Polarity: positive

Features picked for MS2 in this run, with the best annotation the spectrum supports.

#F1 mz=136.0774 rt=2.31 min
#1 91.0541 100 C7H7+ loss of CH3NO
#2 92.0582 8
#3 107.0502 13 C7H7O+ loss of CH3N
#4 109.0631 4 C7H9O+ loss of HCN
#5 118.0684 6
#6 119.0499 18 C8H7O+ loss of NH3
Annotation: Ion formula C8H10NO+; adduct and structure open. Possibly formed in the source. (p = 1.00)

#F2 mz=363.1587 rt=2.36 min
#1 91.0549 16 C7H7+
#2 119.0491 20 C8H7O+
#3 123.0448 22 C7H7O2+
#4 136.0760 61 C8H10NO+
#5 137.0803 6
#6 147.0464 11
#7 165.0549 65 C9H9O3+ loss of C9H14N2O3
#8 166.0596 6
#9 182.0811 100 C9H12NO3+ loss of C9H11NO3
#10 182.1120 4
#11 183.0839 8
Annotation: Ion formula C18H23N2O6+; adduct and structure open. Class: Carboxylic acids and derivatives. (p = 1.00)

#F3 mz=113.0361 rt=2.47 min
#1 86.9692 5
#2 95.0236 12 C4H3N2O+ loss of H2O
#3 95.8746 7
#4 96.0086 100 C4H2NO2+ loss of NH3
#5 96.0996 5
#6 113.0334 32 precursor
Annotation: Ion formula C4H5N2O2+; adduct and structure open. (p = 0.99)

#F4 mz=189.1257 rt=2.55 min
#1 83.0611 9 C4H7N2+ loss of C4H10O3
#2 84.0446 100 C4H6NO+ loss of C4H11NO2
#3 112.0583 10
#4 125.0205 10
#5 130.0495 57 C5H8NO3+ loss of C3H9N
#6 130.0685 9
#7 131.0516 11
#8 151.0620 10
#9 165.0305 17
#10 167.0544 7
#11 172.0940 36
#12 172.1058 10
#13 173.0932 13 C7H13N2O3+ loss of CH4
#14 176.0097 4
#15 177.0042 7
#16 186.0726 10
Annotation: C8H17N2O3+; most likely C8H16N2O3 as [M+H]+. No structure assigned. (p = 0.94)

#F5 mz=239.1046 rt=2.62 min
#1 84.0456 54 C4H6NO+ loss of C7H9NO3
#2 96.0891 5
#3 107.0467 5 C2H7N2O3+ loss of C9H8O
#4 108.0444 6 C6H6NO+ loss of C5H9NO3
#5 110.0607 100 C6H8NO+ loss of C5H7NO3
#6 115.0599 5
#7 117.0604 5
#8 117.9631 4
#9 120.0825 5 C8H10N+ loss of C3H5NO4
#10 125.0028 13
#11 130.0515 39 C5H8NO3+ loss of C6H7NO
#12 130.0644 14 C9H8N+ loss of C2H7NO4
#13 131.0502 10 C9H7O+ loss of C2H8N2O3
#14 132.9758 4
#15 146.9975 4
#16 159.0677 4
#17 164.0742 11
#18 175.0858 13 C10H11N2O+ loss of CH2O2 + H2O
#19 176.0797 9
#20 176.9696 5
#21 192.0670 13 C10H10NO3+ loss of CH5NO
#22 193.0997 5
#23 194.0817 5 C10H12NO3+ loss of CH3NO
#24 217.0888 5
#25 220.0922 6
#26 222.0757 43 C11H12NO4+ loss of NH3
#27 223.0798 8
#28 228.1219 5
Annotation: C11H15N2O4+; most likely C11H14N2O4 as [M+H]+. No structure assigned. Class: Carboxylic acids and derivatives. (p = 0.99).
Candidates for C11H14N2O4 [M+H]+, with the chance of each: 21% 2-amino-5-(2-hydroxyanilino)-5-oxopentanoic acid, NC(CCC(=O)Nc1ccccc1O)C(=O)O | 18% gamma-Glutaminyl-4-hydroxybenzene, NC(CCC(=O)Nc1ccc(O)cc1)C(=O)O | 61% other

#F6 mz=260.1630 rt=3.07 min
#1 84.0436 21 C4H6NO+ loss of C7H16N2O3
#2 96.0449 11 C5H6NO+ loss of C6H16N2O3
#3 114.0911 100 C6H12NO+ loss of C5H10N2O3
#4 115.0973 9
#5 120.9573 5
#6 131.1184 54 C6H15N2O+ loss of C5H7NO3
#7 131.1394 6
#8 132.1194 6
#9 132.9647 5
#10 138.0902 19 C8H12NO+ loss of C3H10N2O3
#11 141.9640 5
#12 153.9582 9
#13 155.1178 16 C8H15N2O+ loss of C3H7NO3
#14 158.9739 5
#15 159.9677 15
#16 176.9807 16
#17 177.0026 5
#18 179.0005 9
#19 183.1130 6 C9H15N2O2+ loss of C2H7NO2
#20 194.9987 8
#21 197.1290 74 C10H17N2O2+ loss of CH5NO2
#22 198.1324 14
#23 200.0099 7
#24 242.1432 7
#25 243.1338 37 C11H19N2O4+ loss of NH3
#26 243.1582 5
#27 244.1394 6
#28 260.1612 18 precursor
Annotation: C11H22N3O4+; most likely C11H21N3O4 as [M+H]+. No structure assigned. (p = 0.94).
Candidates for C11H21N3O4 [M+H]+, with the chance of each: 18% CC(=O)NCCCCNC(=O)CCC(N)C(=O)O (in silico) | 82% other

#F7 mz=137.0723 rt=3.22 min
#1 91.0532 15
#2 92.0494 100 C6H6N+ loss of CH3NO
#3 93.0522 9
#4 102.0321 12 C7H4N+ loss of H2O + NH3
#5 105.0744 14
#6 107.0451 12
#7 108.0405 19
#8 108.0686 31
#9 117.0620 25
#10 119.9081 11
#11 120.0433 36 C7H6NO+ loss of NH3
#12 120.0623 8
#13 121.0406 13 C6H5N2O+ loss of CH4
#14 121.0527 29
#15 121.1399 6
#16 137.0688 39
Annotation: Ion formula C7H9N2O+; adduct and structure open. (p = 1.00)

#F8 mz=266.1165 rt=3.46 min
#1 83.0603 13 C4H7N2+ loss of C8H9NO4
#2 84.0452 88 C4H6NO+ loss of C8H10N2O3
#3 85.0476 10
#4 92.0498 33 C6H6N+ loss of C6H10N2O4
#5 93.0529 8
#6 109.0749 11 C6H9N2+ loss of C6H7NO4
#7 120.0445 31 C7H6NO+ loss of C5H10N2O3
#8 120.0542 11 C6H6N3+ loss of C6H10O4
#9 121.0513 16 C4H9O4+ loss of C8H7N3
#10 129.0666 17 C5H9N2O2+ loss of C7H7NO2
#11 130.0533 12
#12 130.0665 22 C9H8N+ loss of C3H8N2O4
#13 131.0592 20 C8H7N2+ loss of C4H9NO4
#14 132.0702 8
#15 137.0725 100 C7H9N2O+ loss of C5H7NO3
#16 145.0782 10
#17 147.0920 41 C9H11N2+ loss of C3H5NO4
#18 175.0876 98 C10H11N2O+ loss of C2H5NO3
#19 191.0164 7
#20 202.0986 10 C11H12N3O+ loss of CH2O2 + H2O
#21 203.0822 48 C11H11N2O2+ loss of CH5NO2
#22 203.0973 16
#23 204.0858 11
#24 232.1417 8
#25 248.1031 24 C12H14N3O3+ loss of H2O
#26 249.0862 18 C12H13N2O4+ loss of NH3
#27 249.1086 11
#28 266.1132 19 precursor
Annotation: C12H16N3O4+; most likely C12H15N3O4 as [M+H]+. No structure assigned. (p = 0.74)

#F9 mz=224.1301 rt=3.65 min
#1 79.0562 6 C6H7+ loss of C6H11NO3
#2 89.0385 7 C7H5+ loss of C5H13NO3
#3 91.0564 21
#4 93.0690 27 C7H9+ loss of C5H9NO3
#5 103.0506 6
#6 117.9614 4
#7 119.0513 4
#8 120.0523 6
#9 120.0623 8
#10 121.0657 43 C8H9O+ loss of C4H9NO2
#11 121.1046 5
#12 122.0676 9
#13 122.9834 4
#14 138.0059 6
#15 138.0634 6
#16 138.1282 6 C9H16N+ loss of C3H2O3
#17 158.9866 5
#18 159.0271 5
#19 165.0546 100 C9H9O3+ loss of C3H9N
#20 166.0584 18
#21 178.9975 6
#22 179.1081 4 C11H15O2+ loss of CH3NO
#23 182.9742 6
#24 189.0496 4
#25 196.9929 7
#26 201.9939 4
#27 224.1300 63 precursor
Annotation: Ion formula C12H18NO3+; adduct and structure open. (p = 0.97)

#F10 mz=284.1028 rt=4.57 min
#1 110.0358 7 C4H4N3O+ loss of C6H10N2O4
#2 135.0314 8 C5H3N4O+ loss of C5H11NO4
#3 152.0565 100 C5H6N5O+ loss of C5H8O4
#4 153.0416 27 C5H5N4O2+ loss of C5H9NO3
#5 153.0596 10
Annotation: C10H14N5O5+; most likely C10H13N5O5 as [M+H]+. No structure assigned. Class: Purine nucleosides. (p = 1.00).
Candidates for C10H13N5O5 [M+H]+, with the chance of each: 43% Guanosine, Nc1nc2c(ncn2C2OC(CO)C(O)C2O)c(=O)[nH]1 | 57% other

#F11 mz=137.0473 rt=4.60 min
#1 81.9085 4
#2 81.9625 3
#3 94.0413 4 C4H4N3+ loss of HNCO
#4 97.0127 1
#5 105.0365 9
#6 107.0483 4
#7 110.0347 23 C4H4N3O+ loss of HCN
#8 111.0446 4
#9 112.0502 1
#10 119.0336 28 C5H3N4+ loss of H2O
#11 121.0372 4
#12 123.0870 2
#13 135.0367 1
#14 137.0473 100 precursor
Annotation: C5H5N4O+; most likely C5H4N4O as [M+H]+. No structure assigned. (p = 0.94).
Candidates for C5H4N4O [M+H]+, with the chance of each: 21% Allopurinol, Oc1ncnc2n[nH]cc12 | 18% 1-hydroxypurine, On1cnc2ncnc-2c1 | 13% 1-hydroxypyrazolo[3,4-d]pyrimidine, On1ncc2cncnc21 | 10% 9-hydroxypurine, On1cnc2cncnc21 | 4% 3-hydroxypurine, On1cncc2ncnc1-2 | 34% other

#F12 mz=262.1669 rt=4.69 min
#1 84.0779 10
#2 85.0287 59 C4H5O2+ loss of C8H19NO3
#3 85.0582 6
#4 86.0319 15
#5 125.9611 9
#6 130.0648 10 C9H8N+ loss of C3H16O5
#7 133.0075 8
#8 140.0498 11
#9 143.0890 13
#10 144.1030 15 C7H14NO2+ loss of C5H10O3
#11 145.0509 23 C6H9O4+ loss of C6H15NO
#12 153.9553 9
#13 154.9590 7
#14 159.9679 10
#15 160.9829 6
#16 170.0813 7
#17 171.0890 7
#18 172.1057 7
#19 177.9780 9
#20 177.9989 8
#21 185.0816 15 C9H13O4+ loss of C3H11NO
#22 185.0910 10
#23 189.1002 6
#24 194.9955 9
#25 202.1005 10
#26 204.1251 6 C9H18NO4+ loss of C3H6O
#27 205.0184 9
#28 262.1657 100 precursor
Annotation: Lipid: CAR 5:0;O (C12H23NO5, [M+H]+).

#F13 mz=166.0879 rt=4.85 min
#1 91.0537 10 C7H7+ benzyl/tropylium
#2 103.0545 34 C8H7+ loss of CH5NO2
#3 120.0812 100 C8H10N+ phenylalanine immonium
#4 121.0840 15
Annotation: C9H11NO2, seen as [M+H]+. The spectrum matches Phenylalanine, NC(Cc1ccccc1)C(=O)O (MSI level 2). (Organic acids and derivatives > Carboxylic acids and derivatives)

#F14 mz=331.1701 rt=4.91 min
#1 103.0546 13 C8H7+
#2 120.0806 100 C8H10N+
#3 121.0844 11
#4 149.0600 4 C9H9O2+ loss of C9H14N2O2
#5 166.0860 77 C9H12NO2+ loss of C9H11NO2
#6 167.0891 8
Annotation: Ion formula C18H23N2O4+; adduct and structure open. Class: Carboxylic acids and derivatives. (p = 1.00)

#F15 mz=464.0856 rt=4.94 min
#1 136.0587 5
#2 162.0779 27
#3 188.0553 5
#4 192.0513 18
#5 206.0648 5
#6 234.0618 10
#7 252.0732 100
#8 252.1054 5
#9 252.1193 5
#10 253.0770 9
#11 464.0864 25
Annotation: [M+H]+ of 2-[[9-[(2S,3S,4R,5R)-3,4-dihydroxy-5-(phosphonooxymethyl)oxolan-2-yl]purin-6-yl]amino]butanedioic acid (C14H18N5O11P); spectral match. O=C(O)CC(Nc1ncnc2c1ncn2C1OC(COP(=O)(O)O)C(O)C1O)C(=O)O. (Purine nucleotides)

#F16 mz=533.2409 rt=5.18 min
#1 106.0636 13 C7H8N+
#2 129.0628 8 C3H8F3N2+
#3 180.0820 14
#4 194.0807 9 C8H11F3NO+
#5 195.0843 11
#6 211.0848 69 C13H11N2O+
#7 211.1014 26
#8 212.0880 11
#9 212.1053 13 C14H14NO+
#10 224.0963 24
#11 226.1066 11
#12 231.1065 8
#13 240.1167 17 C16H15FN+
#14 241.0952 60
#15 241.1149 17
#16 258.1221 28
#17 277.1279 9
#18 295.1278 7
#19 308.1374 8
#20 368.1741 19
#21 368.1882 11
#22 369.1540 26
#23 386.1831 60
#24 387.1985 7
#25 497.2177 17 C32H28F3N2+ loss of 2 H2O
#26 515.2256 100 C32H30F3N2O+ loss of H2O
#27 516.2191 27 C32H29F3NO2+ loss of NH3
#28 533.2486 12
Annotation: Formula only (level 4): C32H31F3N2O2, [M+H]+.

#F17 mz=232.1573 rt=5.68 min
#1 85.0286 100 C4H5O2+ loss of C7H17NO2
#2 144.1022 10 C7H14NO2+ loss of C4H8O2
#3 173.0808 23 C8H13O4+ loss of C3H9N
#4 174.0842 4
#5 232.1547 33 precursor
Annotation: acylcarnitine; CAR 4:0; C11H21NO4; [M+H]+.

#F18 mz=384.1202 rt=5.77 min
#1 136.0622 9
#2 148.0627 8 C6H6N5+
#3 162.0777 27
#4 188.0571 16
#5 192.0516 12
#6 234.0610 7
#7 252.0731 100 C9H10N5O4+ (*n1cnc2c(NC(CC(=O)O)C(=O)O)ncnc21)
#8 253.0748 10
#9 384.1150 29 precursor
Annotation: C14H17N5O8, seen as [M+H]+; assigned to S-N6-succinyladenosine, O=C(O)CC(Nc1ncnc2c1ncn2C1OC(CO)C(O)C1O)C(=O)O. Class: Purine nucleosides. (p = 0.96).
Candidates for C14H17N5O8 [M+H]+, with the chance of each: 96% S-N6-succinyladenosine, O=C(O)CC(Nc1ncnc2c1ncn2C1OC(CO)C(O)C1O)C(=O)O | 4% other

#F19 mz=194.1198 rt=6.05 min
#1 80.0652 7
#2 81.0338 6 C5H5O+ loss of C6H11NO
#3 90.0481 7
#4 90.0655 7
#5 97.0368 7
#6 98.0604 6 C5H8NO+ loss of C6H8O
#7 99.0650 6
#8 102.0507 6
#9 103.0555 16 C8H7+ loss of C3H9NO2
#10 104.0569 6
#11 105.0714 42 C8H9+ loss of C3H7NO2
#12 106.0725 31
#13 106.9912 7
#14 107.0536 25
#15 111.0930 8
#16 125.0051 6
#17 126.0101 7
#18 133.0632 59 C9H9O+ loss of C2H7NO
#19 134.0699 18
#20 135.0445 100 C8H7O2+ loss of C3H9N
#21 136.0455 7
#22 137.0221 6
#23 138.0760 7
#24 149.9596 8
#25 167.0524 6
#26 177.0795 7
#27 180.9691 6
#28 192.1399 24
Annotation: Ion formula C11H16NO2+; adduct and structure open. (p = 0.99)

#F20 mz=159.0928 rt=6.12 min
#1 77.0411 6
#2 89.0313 6
#3 89.0405 23 C7H5+ loss of C3H6N2
#4 90.0448 13
#5 91.0562 11 C7H7+ loss of C3H4N2
#6 103.0646 7
#7 115.0565 37
#8 116.0472 5
#9 116.0604 7
#10 117.0578 85
#11 118.0579 13
#12 118.0654 11 C8H8N+ loss of C2H3N
#13 127.0674 6
#14 129.9760 6
#15 130.0659 51 C9H8N+ loss of CH3N
#16 131.0717 13
#17 131.8449 6
#18 132.0295 5
#19 132.0801 100 C9H10N+ loss of HCN
#20 132.1034 7
#21 133.0821 18
#22 140.0545 9
#23 142.0639 31 C10H8N+ loss of NH3
#24 143.0726 18
#25 148.9938 7
#26 149.0032 5
#27 157.0737 6
#28 159.0893 50
Annotation: C10H11N2+; most likely C10H10N2 as [M+H]+. No structure assigned. Class: Indoles and derivatives. (p = 0.91).
Candidates for C10H10N2 [M+H]+, with the chance of each: 39% 1,2,3,4-tetrahydropyrrolo[2,3-b]indole, c1ccc2c3c([nH]c2c1)NCC3 | 10% 3-(aziridin-2-yl)-1H-indole, c1ccc2c(C3CN3)c[nH]c2c1 | 6% 2-(1H-indol-3-yl)ethanimine, N=CCc1c[nH]c2ccccc12 | 45% other

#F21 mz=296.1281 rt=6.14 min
#1 84.0449 64 C4H6NO+
#2 95.0487 18 C6H7O+
#3 107.0599 10 C6H7N2+ loss of C7H11NO5
#4 119.0362 9
#5 120.0454 45 C7H6NO+ loss of C6H12N2O4
#6 122.0607 77 C7H8NO+ loss of C6H10N2O4
#7 123.0629 8
#8 129.0675 7 C5H9N2O2+ loss of C8H9NO3
#9 130.0500 27 C5H8NO3+ loss of C8H10N2O2
#10 135.0561 58 C7H7N2O+ loss of C6H11NO4
#11 136.0622 63 C4H10NO4+ loss of C9H8N2O
#12 150.0557 85 C8H8NO2+ loss of C5H10N2O3
#13 151.0627 76
#14 152.0642 16
#15 167.0815 100 C8H11N2O2+ loss of C5H7NO3
#16 174.0809 8
#17 189.1038 10 C11H13N2O+ loss of C2H5NO4
#18 201.0662 37 C11H9N2O2+ loss of C2H9NO3
#19 219.0763 7 C11H11N2O3+ loss of C2H7NO2
#20 232.1074 7 C12H14N3O2+ loss of CH2O2 + H2O
#21 233.0920 73 C12H13N2O3+ loss of CH5NO2
#22 234.0968 11
#23 246.0881 11 C12H12N3O3+ loss of CH6O2
#24 247.0712 16 C12H11N2O4+ loss of CH7NO
#25 264.0980 15 C12H14N3O4+ loss of CH4O
#26 278.1142 16 C13H16N3O4+ loss of H2O
#27 279.0999 11 C13H15N2O5+ loss of NH3
#28 296.1240 7 precursor
Annotation: C13H18N3O5+; most likely C13H17N3O5 as [M+H]+. No structure assigned. Class: Carboxylic acids and derivatives. (p = 0.94).
Candidates for C13H17N3O5 [M+H]+, with the chance of each: 19% COC(=O)c1ccc(NNC(=O)CCC(N)C(=O)O)cc1 (in silico) | 81% other

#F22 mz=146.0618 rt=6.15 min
#1 89.0380 30 C7H5+ loss of C2H3NO
#2 90.0434 9
#3 91.0537 57 C7H7+ loss of C2HNO
#4 91.0656 12
#5 92.0586 21
#6 102.0909 6
#7 103.0630 7
#8 115.0511 11
#9 116.0521 11
#10 117.0570 15
#11 117.0725 13
#12 117.9731 6
#13 118.0647 100 C8H8N+ loss of CO
#14 118.1444 5
#15 119.0665 15
#16 126.0479 6
#17 127.0381 5
#18 128.0460 6
#19 129.0569 7
#20 142.8346 4
#21 143.0718 23
#22 144.0799 55
#23 146.0595 23 precursor
Annotation: Ion formula C9H8NO+; adduct and structure open. Possibly formed in the source. (p = 0.99)
